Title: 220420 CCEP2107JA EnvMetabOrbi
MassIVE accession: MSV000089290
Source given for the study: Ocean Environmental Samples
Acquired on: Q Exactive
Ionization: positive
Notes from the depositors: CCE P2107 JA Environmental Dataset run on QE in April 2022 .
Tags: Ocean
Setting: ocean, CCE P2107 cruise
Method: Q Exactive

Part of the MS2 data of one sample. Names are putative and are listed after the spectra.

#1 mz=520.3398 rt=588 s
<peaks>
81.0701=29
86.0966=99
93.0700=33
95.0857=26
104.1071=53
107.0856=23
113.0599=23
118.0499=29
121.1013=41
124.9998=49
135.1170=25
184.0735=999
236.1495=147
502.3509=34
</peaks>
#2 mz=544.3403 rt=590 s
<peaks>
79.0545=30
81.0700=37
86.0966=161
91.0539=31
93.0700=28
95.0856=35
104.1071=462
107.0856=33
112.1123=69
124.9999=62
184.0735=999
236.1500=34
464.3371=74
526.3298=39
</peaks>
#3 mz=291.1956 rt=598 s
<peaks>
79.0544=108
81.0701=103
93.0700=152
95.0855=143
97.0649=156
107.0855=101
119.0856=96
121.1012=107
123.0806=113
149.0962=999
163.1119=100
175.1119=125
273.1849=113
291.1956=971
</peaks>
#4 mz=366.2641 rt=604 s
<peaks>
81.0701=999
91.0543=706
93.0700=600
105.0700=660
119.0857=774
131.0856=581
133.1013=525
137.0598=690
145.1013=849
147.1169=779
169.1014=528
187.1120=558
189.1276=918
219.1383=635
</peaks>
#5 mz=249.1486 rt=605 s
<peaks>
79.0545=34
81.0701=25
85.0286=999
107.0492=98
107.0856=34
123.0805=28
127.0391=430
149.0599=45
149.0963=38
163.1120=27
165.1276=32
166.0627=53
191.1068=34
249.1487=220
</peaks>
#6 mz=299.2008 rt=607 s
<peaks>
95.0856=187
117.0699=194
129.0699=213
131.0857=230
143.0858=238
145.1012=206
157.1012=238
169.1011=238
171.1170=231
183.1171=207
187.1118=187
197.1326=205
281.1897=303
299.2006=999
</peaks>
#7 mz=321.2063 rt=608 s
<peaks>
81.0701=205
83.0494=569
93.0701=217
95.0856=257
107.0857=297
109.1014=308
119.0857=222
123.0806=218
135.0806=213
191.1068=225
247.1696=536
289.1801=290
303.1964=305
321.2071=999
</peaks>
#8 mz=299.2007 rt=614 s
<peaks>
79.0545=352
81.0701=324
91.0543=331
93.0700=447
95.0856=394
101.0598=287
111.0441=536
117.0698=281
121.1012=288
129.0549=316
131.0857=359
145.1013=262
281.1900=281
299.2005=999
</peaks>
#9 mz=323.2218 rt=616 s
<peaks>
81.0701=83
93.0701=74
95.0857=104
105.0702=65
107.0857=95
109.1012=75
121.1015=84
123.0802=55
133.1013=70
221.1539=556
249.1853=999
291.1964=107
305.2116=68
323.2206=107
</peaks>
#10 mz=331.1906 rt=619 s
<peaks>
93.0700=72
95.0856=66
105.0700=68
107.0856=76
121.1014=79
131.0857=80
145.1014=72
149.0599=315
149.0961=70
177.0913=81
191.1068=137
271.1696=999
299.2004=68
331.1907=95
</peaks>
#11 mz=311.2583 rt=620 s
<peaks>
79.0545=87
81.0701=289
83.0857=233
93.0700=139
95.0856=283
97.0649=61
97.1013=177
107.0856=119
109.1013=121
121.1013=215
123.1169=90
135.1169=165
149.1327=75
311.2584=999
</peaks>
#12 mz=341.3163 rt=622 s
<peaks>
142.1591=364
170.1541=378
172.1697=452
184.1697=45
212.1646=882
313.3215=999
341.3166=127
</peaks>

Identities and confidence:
1 (520.3398): Lipid: LPC 18:2 (C26H50NO7P, [M+H]+).
2 (544.3403): Level 3: LPC 20:4 | C28H50NO7P | [M+H]+.
3 (291.1956): The ion is C18H27O3+.
4 (366.2641): Fragments: 189.1276 C13H17O+, 147.1169 C11H15+, 119.0857 C9H11+, 81.0701 C6H9+. Ion C21H36NO4+, likely [M+NH4]+ of C21H32O4; structure open.
5 (249.1486): Peaks explained: 127.0391 C6H7O3+, 85.0286 C4H5O2+. The ion is C15H21O3+.
6 (299.2008): The ion is C20H27O2+.
7 (321.2063): Assigned ions: 303.1964 C19H27O3+, 247.1696 C16H23O2+, 109.1014 C8H13+, 83.0494 C5H7O+. The ion is C19H29O4+.
8 (299.2007): The ion is C20H27O2+.
9 (323.2218): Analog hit: Walleminone | C=C1CC(O)C(O)C(C)C(=O)CC2C1CC2(C)C | [M+H-H2O]+ | delta +88.0524 | +C4H8O2. 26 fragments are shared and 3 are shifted. That gives C19H31O4+. The scaffold is a hypothesis.
10 (331.1906): Ion C20H27O4+, likely [M+H]+ of C20H26O4; structure open.
11 (311.2583): The ion is C19H35O3+. Class: Glycerolipids. May be an in-source fragment.
12 (341.3163): Ion C20H41N2O2+, likely [M+H]+ of C20H40N2O2; structure open.
